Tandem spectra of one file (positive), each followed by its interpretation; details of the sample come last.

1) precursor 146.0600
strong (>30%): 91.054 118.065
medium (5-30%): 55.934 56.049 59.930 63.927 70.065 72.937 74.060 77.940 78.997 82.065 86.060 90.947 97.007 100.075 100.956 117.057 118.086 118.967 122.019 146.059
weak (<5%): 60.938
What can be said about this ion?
Composition C9H8NO+; not identified further. May be an in-source fragment. (p = 0.99). RT 155 s.
Annotated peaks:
91.054 C7H7+ loss of C2HNO
117.057 C8H7N+•
118.065 C8H8N+ loss of CO
146.059 C9H8NO+ (precursor)

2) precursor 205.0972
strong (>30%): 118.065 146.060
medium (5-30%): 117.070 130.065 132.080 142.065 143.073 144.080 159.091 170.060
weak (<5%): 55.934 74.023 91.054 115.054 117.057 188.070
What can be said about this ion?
[M+H]+, C11H12N2O2, c1[nH]c2ccccc2c1CC(N)C(=O)O, Tryptophan [level 2]. Belongs to Indoles and derivatives. RT 155 s.
Annotated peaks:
74.023 C2H4NO2+ loss of C9H9N
91.054 C7H7+ loss of C4H6N2O2
115.054 C9H7+ loss of C2H6N2O2
117.070 C9H9+ loss of C2H4N2O2
118.065 C8H8N+ (*c1c[nH]c2ccccc12)
130.065 C9H8N+ indolylmethyl (quinolinium)
132.080 C9H10N+ (*Cc1c[nH]c2ccccc12)
142.065 C10H8N+ loss of CH5NO2
143.073 C10H9N+•
144.080 C10H10N+ loss of CH3NO2
146.060 C9H8NO+ loss of C2H5NO
159.091 C10H11N2+ tryptophan immonium
170.060 C11H8NO+ loss of H2O + NH3
188.070 C11H10NO2+ loss of NH3

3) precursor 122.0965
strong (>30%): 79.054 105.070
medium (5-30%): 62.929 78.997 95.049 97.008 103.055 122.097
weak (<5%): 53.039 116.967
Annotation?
Composition C8H12N+; not identified further. Class: Benzene and substituted derivatives. (p = 1.00). RT 158 s.
Annotated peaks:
79.054 C6H7+ loss of C2H5N
105.070 C8H9+ loss of NH3
122.097 C8H12N+ (precursor)

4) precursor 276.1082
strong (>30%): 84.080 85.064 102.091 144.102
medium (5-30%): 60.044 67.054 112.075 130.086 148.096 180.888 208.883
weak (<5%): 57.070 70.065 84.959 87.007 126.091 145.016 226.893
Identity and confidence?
Composition C11H18NO7+; not identified further. Class: Carboxylic acids and derivatives. (p = 0.97). RT 160 s.
Annotated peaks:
57.070 C4H9+
60.044 C2H6NO+
67.054 C5H7+
84.080 C5H10N+ loss of C6H8O7
85.064 C5H9O+ loss of C6H9NO6
87.007 C3H3O3+ loss of C8H15NO4
102.091 C5H12NO+ loss of C6H6O6
112.075 C6H10NO+ loss of C5H8O6
130.086 C6H12NO2+ loss of C5H6O5
144.102 C7H14NO2+ loss of C4H4O5
148.096 C6H14NO3+ loss of C5H4O4

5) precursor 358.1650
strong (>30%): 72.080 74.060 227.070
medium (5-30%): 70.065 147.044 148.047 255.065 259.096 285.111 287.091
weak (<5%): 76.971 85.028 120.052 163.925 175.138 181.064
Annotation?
Tentative composition C20H24NO5+. (p = 0.76). RT 161 s.
Annotated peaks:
70.065 C4H8N+
72.080 C4H10N+
74.060 C3H8NO+
147.044 C9H7O2+
181.064 C13H9O+ loss of C7H15NO4
227.070 C14H11O3+ loss of C6H13NO2
255.065 C15H11O4+ loss of C5H13NO
259.096 C15H15O4+ loss of C5H9NO
285.111 C17H17O4+ loss of C3H7NO
287.091 C16H15O5+ loss of C4H9N

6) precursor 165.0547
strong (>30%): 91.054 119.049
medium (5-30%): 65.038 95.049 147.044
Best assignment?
Composition C9H9O3+; not identified further. Class: Cinnamic acids and derivatives. (p = 1.00). RT 161 s.
Annotated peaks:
65.038 C5H5+ loss of C4H4O3
91.054 C7H7+ loss of C2H2O3
95.049 C6H7O+ loss of C3H2O2
119.049 C8H7O+ loss of CH2O2
147.044 C9H7O2+ loss of H2O

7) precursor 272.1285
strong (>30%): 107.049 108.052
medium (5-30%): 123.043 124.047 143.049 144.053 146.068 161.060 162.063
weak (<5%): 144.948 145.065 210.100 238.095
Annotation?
Composition C16H18NO3+; not identified further. (p = 0.99). RT 171 s.
Annotated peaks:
107.049 C7H7O+ loss of C9H11NO2
123.043 C7H7O2+ loss of C9H11NO
143.049 C10H7O+ loss of C6H11NO2
145.065 C10H9O+ loss of C6H9NO2
161.060 C10H9O2+ loss of C6H9NO

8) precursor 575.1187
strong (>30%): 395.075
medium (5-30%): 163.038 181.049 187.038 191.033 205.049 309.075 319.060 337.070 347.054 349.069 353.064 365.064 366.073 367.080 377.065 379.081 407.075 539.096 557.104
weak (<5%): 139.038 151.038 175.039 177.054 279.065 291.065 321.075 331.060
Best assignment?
C30H23O12+; most likely C30H22O12 as [M+H]+. No structure assigned. (p = 0.95). RT 172 s.
Annotated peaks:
139.038 C7H7O3+
163.038 C9H7O3+
181.049 C9H9O4+
187.038 C11H7O3+
191.033 C10H7O4+
205.049 C11H9O4+
309.075 C18H13O5+
319.060 C19H11O5+
321.075 C19H13O5+
331.060 C20H11O5+
337.070 C19H13O6+
347.054 C20H11O6+
349.069 C20H13O6+
353.064 C19H13O7+
365.064 C20H13O7+
366.073 C20H14O7+•
367.080 C20H15O7+
377.065 C21H13O7+ loss of C9H10O5
379.081 C21H15O7+ loss of C9H8O5
395.075 C21H15O8+ loss of C9H8O4
407.075 C22H15O8+ loss of C8H8O4
539.096 C30H19O10+ loss of 2 H2O
557.104 C30H21O11+ loss of H2O

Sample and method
Organism: Piper arboreum
Method: Orbitrap ID-X, LC-MS/MS
Dataset: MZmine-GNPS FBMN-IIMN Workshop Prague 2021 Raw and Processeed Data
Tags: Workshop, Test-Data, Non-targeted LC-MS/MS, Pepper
